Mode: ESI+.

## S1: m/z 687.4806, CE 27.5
55.0550 1 [C4H7+], 57.0707 1 [C4H9+], 67.0551 5 [C5H7+], 69.0706 1 [C5H9+]
71.0861 1 [C5H11+], 79.0551 2 [C6H7+], 81.0706 4 [C6H9+], 83.0862 1 [C6H11+]
91.0548 1 [C7H7+], 93.0708 2 [C7H9+], 95.0860 3 [C7H11+], 105.0705 1 [C8H9+]
107.0861 1 [C8H11+], 109.1018 1 [C8H13+], 119.0858 1 [C9H11+], 121.1017 1 [C9H13+]
131.0860 1 [C10H11+], 135.1168 1 [C10H15+], 147.1171 1 [C11H15+], 149.1330 1 [C11H17+]
335.2195 7 [C18H32NaO4+], 375.2512 1 [C21H36NaO4+], 391.2461 4 [C21H36NaO5+], 687.4804 100 [precursor]
Assignment: Likely formula C39H68O8 ([M+Na]+, ion C39H68NaO8+). (p = 0.96).

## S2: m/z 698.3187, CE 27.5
67.0551 7 [C5H7+], 70.0660 100 [C4H8N+], 71.0499 3, 79.0549 2
81.0342 2, 81.0705 2, 84.0815 42 [C5H10N+], 91.0549 44 [C7H7+]
93.0704 2, 103.0549 3, 105.0704 3, 120.0812 23 [C8H10N+]
134.0602 15 [C8H8NO+], 136.0757 4, 165.0551 3, 180.0659 5 [C9H10NO3+]
186.1281 13 [C13H16N+], 189.0914 3, 202.1223 4 [C13H16NO+], 219.1491 3
231.1134 71 [C13H15N2O2+], 241.1346 2, 248.1287 6 [C14H18NO3+], 259.1080 10 [C14H15N2O3+]
265.1551 31 [C14H21N2O3+], 321.1963 2, 362.2081 4, 367.2023 7 [C22H27N2O3+]
395.1969 25 [C23H27N2O4+], 422.2091 4 [C24H28N3O4+], 440.2177 8 [C24H30N3O5+], 450.2029 17 [C25H28N3O5+]
468.2098 3, 523.2536 4, 551.2503 18 [C29H35N4O7+], 670.3228 5
Assignment: Composition C38H44N5O8+; not identified further. (p = 0.91).

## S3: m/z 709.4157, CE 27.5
55.0552 31 [C4H7+], 61.0294 24 [C2H5O2+], 67.0551 54 [C5H7+], 69.0345 14 [C4H5O+]
69.0707 37 [C5H9+], 71.0500 15 [C4H7O+], 79.0550 61 [C6H7+], 81.0342 29 [C5H5O+]
81.0706 63 [C6H9+], 85.0291 21 [C4H5O2+], 91.0549 54 [C7H7+], 93.0705 56 [C7H9+]
95.0861 55 [C7H11+], 97.0287 19 [C5H5O2+], 97.0654 16 [C6H9O+], 105.0704 41 [C8H9+]
107.0860 29 [C8H11+], 109.1016 22 [C8H13+], 117.0704 26 [C9H9+], 119.0859 39 [C9H11+]
121.1015 17 [C9H13+], 129.0702 16 [C10H9+], 131.0857 33 [C10H11+], 133.1016 25 [C10H13+]
143.0855 20 [C11H11+], 145.1013 25 [C11H13+], 157.1013 24 [C12H13+], 159.1169 21 [C12H15+]
171.1172 18 [C13H15+], 183.1170 18 [C14H15+], 405.2787 18, 489.3217 26 [C29H45O6+]
497.3261 62 [C31H45O5+], 515.3376 100 [C31H47O6+], 529.3584 18 [C25H53O11+], 547.3663 38 [C32H51O7+]
Assignment: Composition C38H61O12+; not identified further. (p = 0.97).

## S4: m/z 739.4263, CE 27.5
61.0293 19 [C2H5O2+], 67.0551 24 [C5H7+], 69.0343 31 [C4H5O+], 69.0707 11 [C5H9+]
79.0550 11 [C6H7+], 81.0342 11 [C5H5O+], 81.0706 54 [C6H9+], 85.0291 70 [C4H5O2+]
91.0395 19 [C3H7O3+], 91.0548 12 [C7H7+], 93.0704 14 [C7H9+], 95.0861 18 [C7H11+]
97.0289 33 [C5H5O2+], 105.0703 23 [C8H9+], 107.0860 16 [C8H11+], 109.1016 39 [C8H13+]
119.0858 12 [C9H11+], 123.1171 12 [C9H15+], 125.0963 21 [C8H13O+], 127.0392 19 [C6H7O3+]
127.1119 15 [C8H15O+], 131.0858 15 [C10H11+], 133.1013 16 [C10H13+], 145.0496 19 [C6H9O4+]
145.1012 12 [C11H13+], 157.1013 21 [C12H13+], 159.1169 13 [C12H15+], 169.1224 14 [C10H17O2+]
213.1639 47 [C16H21+], 215.1796 12 [C16H23+], 253.1951 12 [C19H25+], 271.2056 19 [C19H27O+]
379.2996 23 [C27H39O+], 397.3103 100 [C27H41O2+], 415.3207 50 [C27H43O3+], 739.4258 65 [precursor]
Assignment: Composition C39H63O13+; not identified further. Class: Steroids and steroid derivatives. (p = 1.00).

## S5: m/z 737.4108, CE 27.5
61.0293 9 [C2H5O2+], 67.0551 5 [C5H7+], 69.0343 13 [C4H5O+], 69.0707 4 [C5H9+]
79.0549 5 [C6H7+], 81.0342 5 [C5H5O+], 81.0706 19 [C6H9+], 85.0291 27 [C4H5O2+]
91.0396 6 [C3H7O3+], 91.0548 6 [C7H7+], 93.0705 7 [C7H9+], 95.0861 7 [C7H11+]
97.0290 15 [C5H5O2+], 97.0654 4 [C6H9O+], 105.0703 8 [C8H9+], 107.0860 6 [C8H11+]
111.0445 6 [C6H7O2+], 121.0651 5 [C8H9O+], 121.1015 5 [C9H13+], 125.0964 5 [C8H13O+]
127.0392 8 [C6H7O3+], 131.0856 7 [C10H11+], 133.1014 5 [C10H13+], 139.1119 5 [C9H15O+]
143.0857 5 [C11H11+], 145.0497 4 [C6H9O4+], 145.1013 7 [C11H13+], 157.1013 11 [C12H13+]
163.1120 5 [C11H15O+], 171.1170 5 [C13H15+], 213.1639 19 [C16H21+], 251.1794 5 [C19H23+]
395.2947 10 [C27H39O2+], 413.1234 20, 413.3045 5, 737.4106 100 [precursor]
Assignment: Composition C39H61O13+; not identified further. Class: Steroids and steroid derivatives. (p = 0.99).

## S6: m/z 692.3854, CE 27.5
55.0552 33 [C4H7+], 57.0343 18 [C3H5O+], 67.0551 100 [C5H7+], 69.0707 21 [C5H9+]
79.0549 40 [C6H7+], 81.0343 18 [C5H5O+], 81.0706 72 [C6H9+], 83.0499 11 [C5H7O+]
83.0863 21 [C6H11+], 85.0291 19 [C4H5O2+], 91.0549 32 [C7H7+], 93.0705 44 [C7H9+]
95.0861 21 [C7H11+], 97.0654 11 [C6H9O+], 97.1018 17 [C7H13+], 105.0704 16 [C8H9+]
107.0860 31 [C8H11+], 109.1016 50 [C8H13+], 119.0860 12 [C9H11+], 121.1016 11 [C9H13+]
125.0963 16 [C8H13O+], 131.0857 13 [C10H11+], 133.1013 11 [C10H13+], 135.1172 12 [C10H15+]
149.1329 13 [C11H17+], 159.1171 10 [C12H15+], 173.1174 15 [C9H17O3+], 195.1380 16 [C12H19O2+]
209.1172 9 [C12H17O3+], 229.1436 50 [C12H21O4+], 267.1596 9 [C15H23O4+], 269.1749 59 [C15H25O4+]
301.1652 20 [C15H25O6+], 423.2742 38 [C24H39O6+], 495.2957 67 [C27H43O8+], 513.3064 27 [C27H45O9+]
Assignment: Likely formula C33H54O14 ([M+NH4]+, ion C33H58NO14+). (p = 0.95).

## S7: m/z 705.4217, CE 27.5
55.0552 18 [C4H7+], 61.0293 10 [C2H5O2+], 67.0551 28 [C5H7+], 69.0343 9 [C4H5O+]
69.0708 11 [C5H9+], 79.0550 22 [C6H7+], 81.0343 13 [C5H5O+], 81.0706 23 [C6H9+]
83.0863 8 [C6H11+], 85.0291 10 [C4H5O2+], 91.0549 21 [C7H7+], 93.0706 23 [C7H9+]
95.0498 9 [C6H7O+], 95.0862 17 [C7H11+], 97.0291 7 [C5H5O2+], 97.1019 9 [C7H13+]
105.0704 18 [C8H9+], 107.0860 14 [C8H11+], 109.1018 11 [C8H13+], 117.0703 10 [C9H9+]
119.0860 16 [C9H11+], 121.1015 9 [C9H13+], 125.0965 8 [C8H13O+], 129.0702 9 [C10H9+]
131.0860 17 [C10H11+], 133.1012 8 [C10H13+], 143.0856 9 [C11H11+], 145.1014 16 [C11H13+]
157.1013 9 [C12H13+], 159.1171 8 [C12H15+], 171.1169 8 [C13H15+], 185.1329 7 [C14H17+]
421.2596 11 [C24H37O6+], 525.3588 24 [C33H49O5+], 543.3689 100 [C33H51O6+], 705.4128 15
Assignment: Composition C39H61O11+; not identified further. (p = 0.96).

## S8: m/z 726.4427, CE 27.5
55.0550 14 [C4H7+], 57.0343 14 [C3H5O+], 67.0551 45 [C5H7+], 69.0706 15 [C5H9+]
79.0550 55 [C6H7+], 81.0706 47 [C6H9+], 83.0497 12 [C5H7O+], 91.0549 100 [C7H7+]
93.0705 51 [C7H9+], 95.0862 27 [C7H11+], 105.0704 65 [C8H9+], 107.0861 26 [C8H11+]
117.0700 16 [C9H9+], 119.0859 56 [C9H11+], 121.1014 21 [C9H13+], 129.0699 17 [C10H9+]
131.0857 24 [C10H11+], 133.1014 54 [C10H13+], 135.1169 15 [C10H15+], 143.0856 12 [C11H11+]
145.1014 18 [C11H13+], 147.1167 54 [C11H15+], 157.1015 11 [C12H13+], 159.1171 11 [C12H15+]
161.0960 14 [C11H13O+], 161.1328 17 [C12H17+], 171.1168 26 [C13H15+], 213.1640 25 [C16H21+]
231.1745 50 [C16H23O+], 253.1439 27 [C14H21O4+], 259.2057 18 [C18H27O+], 281.1746 34 [C16H25O4+]
305.2107 15, 333.2418 12, 511.3421 59, 529.3546 19 [C32H49O6+]
Assignment: Best formula C38H60O12 as [M+NH4]+; not identified further.

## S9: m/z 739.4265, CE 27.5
61.0293 19 [C2H5O2+], 67.0551 24 [C5H7+], 69.0343 28 [C4H5O+], 69.0707 10 [C5H9+]
79.0549 10 [C6H7+], 81.0342 10 [C5H5O+], 81.0706 59 [C6H9+], 85.0291 68 [C4H5O2+]
85.0655 10 [C5H9O+], 91.0396 17 [C3H7O3+], 91.0549 11 [C7H7+], 93.0705 12 [C7H9+]
95.0861 17 [C7H11+], 97.0290 30 [C5H5O2+], 105.0703 18 [C8H9+], 107.0859 14 [C8H11+]
109.1016 37 [C8H13+], 119.0859 11 [C9H11+], 123.1171 13 [C9H15+], 125.0964 24 [C8H13O+]
127.0392 19 [C6H7O3+], 127.1119 16 [C8H15O+], 131.0858 14 [C10H11+], 133.1014 12 [C10H13+]
145.0497 20 [C6H9O4+], 145.1012 12 [C11H13+], 157.1013 23 [C12H13+], 159.1171 11 [C12H15+]
169.1225 13 [C10H17O2+], 213.1638 44 [C16H21+], 253.1953 11 [C19H25+], 271.2055 16 [C19H27O+]
379.2997 21 [C27H39O+], 397.3103 100 [C27H41O2+], 415.3208 50 [C27H43O3+], 739.4259 52 [precursor]
Assignment: Composition C39H63O13+; not identified further. Class: Steroids and steroid derivatives. (p = 1.00).

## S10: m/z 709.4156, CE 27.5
55.0551 34 [C4H7+], 61.0293 24 [C2H5O2+], 67.0551 70 [C5H7+], 69.0706 23 [C5H9+]
79.0549 60 [C6H7+], 81.0342 41 [C5H5O+], 81.0706 67 [C6H9+], 83.0862 23 [C6H11+]
85.0291 25 [C4H5O2+], 91.0549 47 [C7H7+], 93.0705 50 [C7H9+], 95.0861 45 [C7H11+]
97.0289 26 [C5H5O2+], 97.1018 22 [C7H13+], 105.0704 56 [C8H9+], 107.0861 32 [C8H11+]
109.1015 23 [C8H13+], 117.0702 35 [C9H9+], 119.0859 43 [C9H11+], 121.1016 27 [C9H13+]
125.0965 19 [C8H13O+], 129.0700 30 [C10H9+], 131.0858 42 [C10H11+], 133.1011 27 [C10H13+]
143.0857 22 [C11H11+], 145.1014 39 [C11H13+], 157.1015 32 [C12H13+], 159.1171 28 [C12H15+]
171.1164 23 [C13H15+], 183.1173 20 [C14H15+], 405.2789 23, 489.3219 21 [C29H45O6+]
497.3267 85 [C31H45O5+], 515.3371 100 [C31H47O6+], 529.3612 26 [C25H53O11+], 547.3668 44
Assignment: Composition C38H61O12+; not identified further. (p = 0.97).

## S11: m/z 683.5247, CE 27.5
55.0551 10 [C4H7+], 57.0707 5 [C4H9+], 67.0551 26 [C5H7+], 69.0708 12 [C5H9+]
71.0865 6 [C5H11+], 79.0550 19 [C6H7+], 81.0706 32 [C6H9+], 83.0864 6 [C6H11+]
91.0548 15 [C7H7+], 93.0705 22 [C7H9+], 95.0861 24 [C7H11+], 105.0703 13 [C8H9+]
107.0860 15 [C8H11+], 109.0653 13 [C7H9O+], 109.1015 8 [C8H13+], 119.0858 11 [C9H11+]
121.1017 10 [C9H13+], 123.0807 18 [C8H11O+], 131.0857 9 [C10H11+], 133.1016 7 [C10H13+]
135.0806 18 [C9H11O+], 135.1171 5 [C10H15+], 145.1011 9 [C11H13+], 147.1170 6 [C11H15+]
159.1175 4 [C12H15+], 177.1283 5 [C12H17O+], 179.1432 69 [C12H19O+], 205.1591 10 [C14H21O+]
259.2069 4 [C18H27O+], 329.2474 12 [C22H33O2+], 331.2634 37 [C22H35O2+], 333.2800 11 [C22H37O2+]
335.2594 5 [C21H35O3+], 405.3012 4 [C25H41O4+], 517.3914 4 [C32H53O5+], 683.5250 100 [precursor]
Assignment: Level 4: C43H70O6 | [M+H]+.

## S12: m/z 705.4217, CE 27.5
55.0551 21 [C4H7+], 57.0343 9 [C3H5O+], 61.0293 10 [C2H5O2+], 67.0551 33 [C5H7+]
69.0343 10 [C4H5O+], 69.0707 11 [C5H9+], 79.0550 31 [C6H7+], 81.0343 19 [C5H5O+]
81.0706 32 [C6H9+], 83.0863 11 [C6H11+], 85.0291 10 [C4H5O2+], 91.0549 25 [C7H7+]
93.0705 24 [C7H9+], 95.0498 20 [C6H7O+], 95.0862 20 [C7H11+], 97.0289 9 [C5H5O2+]
97.1016 10 [C7H13+], 105.0704 18 [C8H9+], 107.0861 17 [C8H11+], 109.1015 12 [C8H13+]
117.0703 17 [C9H9+], 119.0860 19 [C9H11+], 121.1015 10 [C9H13+], 125.0964 8 [C8H13O+]
129.0702 10 [C10H9+], 131.0857 18 [C10H11+], 133.1014 14 [C10H13+], 143.0857 8 [C11H11+]
145.1016 14 [C11H13+], 157.1015 11 [C12H13+], 159.1171 10 [C12H15+], 421.2595 8 [C24H37O6+]
435.2757 8 [C25H39O6+], 525.3589 23 [C33H49O5+], 543.3691 100 [C33H51O6+], 705.4152 20 [precursor]
Assignment: Composition C39H61O11+; not identified further. (p = 0.96).

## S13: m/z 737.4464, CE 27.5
55.0551 33 [C4H7+], 61.0293 18 [C2H5O2+], 67.0551 56 [C5H7+], 69.0707 19 [C5H9+]
79.0549 46 [C6H7+], 81.0342 18 [C5H5O+], 81.0706 57 [C6H9+], 83.0862 17 [C6H11+]
85.0290 20 [C4H5O2+], 91.0549 41 [C7H7+], 93.0705 51 [C7H9+], 95.0861 40 [C7H11+]
97.1016 16 [C7H13+], 105.0704 44 [C8H9+], 107.0859 29 [C8H11+], 109.1016 22 [C8H13+]
117.0703 27 [C9H9+], 119.0858 35 [C9H11+], 121.1014 24 [C9H13+], 129.0701 22 [C10H9+]
131.0857 34 [C10H11+], 133.1012 21 [C10H13+], 143.0857 23 [C11H11+], 145.1013 31 [C11H13+]
155.0856 16 [C12H11+], 157.1016 23 [C12H13+], 159.1169 23 [C12H15+], 169.1015 18 [C13H13+]
171.1168 21 [C13H15+], 433.3090 15, 451.3224 17 [C30H43O3+], 517.3514 17
525.3574 92 [C33H49O5+], 543.3682 100 [C33H51O6+], 557.3868 22 [C34H53O6+], 575.3967 39 [C34H55O7+]
Assignment: Composition C40H65O12+; not identified further. (p = 0.95).

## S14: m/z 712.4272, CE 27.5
55.0551 9 [C4H7+], 57.0344 7 [C3H5O+], 67.0551 32 [C5H7+], 69.0708 6 [C5H9+]
79.0550 35 [C6H7+], 81.0706 27 [C6H9+], 86.0971 7, 91.0549 18 [C7H7+]
93.0705 29 [C7H9+], 95.0861 20 [C7H11+], 97.0290 6 [C5H5O2+], 99.0446 9 [C5H7O2+]
105.0704 8 [C8H9+], 107.0496 10 [C7H7O+], 107.0860 42 [C8H11+], 109.1016 9 [C8H13+]
117.0703 25 [C9H9+], 119.0860 7 [C9H11+], 121.0652 8 [C8H9O+], 121.1016 9 [C9H13+]
125.0000 5, 131.0858 4 [C10H11+], 133.1011 5 [C10H13+], 135.0807 48 [C9H11O+]
135.1169 6 [C10H15+], 145.0648 5 [C10H9O+], 153.0912 8 [C9H13O2+], 163.0755 45 [C10H11O2+]
181.0860 10 [C10H13O3+], 184.0735 19 [C9H12O4+•], 199.0967 67 [C10H15O4+], 243.2112 5 [C18H27+]
255.1230 100 [C13H19O5+], 261.2217 16 [C18H29O+], 335.2582 62 [C21H35O3+], 515.3375 57 [C31H47O6+]
Assignment: Likely formula C37H58O12 ([M+NH4]+, ion C37H62NO12+). (p = 0.94).

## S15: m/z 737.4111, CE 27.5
61.0293 21 [C2H5O2+], 67.0551 8 [C5H7+], 69.0707 35 [C5H9+], 73.0292 7 [C3H5O2+]
79.0550 7 [C6H7+], 81.0707 11 [C6H9+], 85.0291 23 [C4H5O2+], 91.0396 15 [C3H7O3+]
91.0549 9 [C7H7+], 93.0705 10 [C7H9+], 95.0861 7 [C7H11+], 97.0290 25 [C5H5O2+]
97.0654 10 [C6H9O+], 105.0704 13 [C8H9+], 107.0861 13 [C8H11+], 109.1017 15 [C8H13+]
115.0758 25 [C6H11O2+], 119.0858 7 [C9H11+], 121.1015 15 [C9H13+], 129.0702 6 [C10H9+]
131.0858 13 [C10H11+], 133.1014 17 [C10H13+], 142.0780 7, 143.0857 10 [C11H11+]
145.1014 14 [C11H13+], 147.1170 22 [C11H15+], 157.1014 49 [C12H13+], 159.1170 19 [C12H15+]
171.1171 10 [C13H15+], 197.1327 8 [C15H17+], 253.1953 100 [C19H25+], 271.2058 52 [C19H27O+]
413.1236 6, 433.2591 29 [C25H37O6+], 577.3732 6 [C33H53O8+], 737.4111 24 [precursor]
Assignment: Composition C39H61O13+; not identified further. Class: Steroids and steroid derivatives. (p = 0.97).

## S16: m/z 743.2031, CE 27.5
57.0344 3, 61.0293 3, 69.0343 11 [C4H5O+], 85.0291 12 [C4H5O2+]
87.0447 6 [C4H7O2+], 91.0396 3, 97.0290 10 [C5H5O2+], 115.0394 9 [C5H7O3+]
121.0286 2, 127.0391 2, 133.0497 11 [C5H9O4+], 145.0498 3
153.0181 3, 163.0603 2, 287.0551 100 [C15H11O6+]
Assignment: Composition C32H39O20+; not identified further. Class: Flavonoids. (p = 1.00).

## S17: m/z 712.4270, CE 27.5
55.0187 10 [C3H3O+], 55.0551 15 [C4H7+], 57.0344 18 [C3H5O+], 61.0292 9 [C2H5O2+]
67.0551 52 [C5H7+], 69.0707 16 [C5H9+], 79.0550 60 [C6H7+], 81.0342 11 [C5H5O+]
81.0706 50 [C6H9+], 83.0134 8 [C4H3O2+], 83.0862 7 [C6H11+], 85.0291 7 [C4H5O2+]
91.0549 79 [C7H7+], 93.0705 52 [C7H9+], 95.0861 39 [C7H11+], 105.0704 19 [C8H9+]
107.0495 7 [C7H7O+], 107.0860 48 [C8H11+], 109.1016 18 [C8H13+], 117.0703 56 [C9H9+]
119.0859 17 [C9H11+], 121.1014 19 [C9H13+], 123.1169 7 [C9H15+], 131.0858 12 [C10H11+]
133.1011 9 [C10H13+], 135.0807 57 [C9H11O+], 135.1170 10 [C10H15+], 145.1013 8 [C11H13+]
149.1326 7 [C11H17+], 159.1172 9 [C12H15+], 163.0754 14 [C10H11O2+], 184.0738 16 [C9H12O4+•]
255.1228 100 [C13H19O5+], 261.2218 20 [C18H29O+], 335.2581 85 [C21H35O3+], 515.3376 46 [C31H47O6+]
Assignment: Likely formula C37H58O12 ([M+NH4]+, ion C37H62NO12+). (p = 0.94).

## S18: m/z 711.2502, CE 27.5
57.0344 3, 69.0343 7 [C4H5O+], 78.0471 2, 85.0291 5 [C4H5O2+]
87.0447 3, 97.0289 5 [C5H5O2+], 115.0545 3, 117.0703 5 [C9H9+]
123.0443 5 [C7H7O2+], 145.0649 8 [C10H9O+], 155.0604 4, 167.0704 100 [C9H11O3+]
173.0599 20 [C11H9O2+], 181.0497 23 [C9H9O4+], 205.0860 4 [C12H13O3+], 233.0810 6 [C13H13O4+]
235.0967 4 [C13H15O4+], 387.1440 16 [C21H23O7+], 417.1546 11 [C22H25O8+], 711.2497 53 [precursor]
Assignment: Composition C33H43O17+; not identified further. Class: Lignan glycosides. (p = 0.97).

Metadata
Species named by the depositors: Solanum nigrum
Instrument: Q Exactive
Dataset: Reference metabolome of Solanum nigrum, several tissues, redundant spectra removed
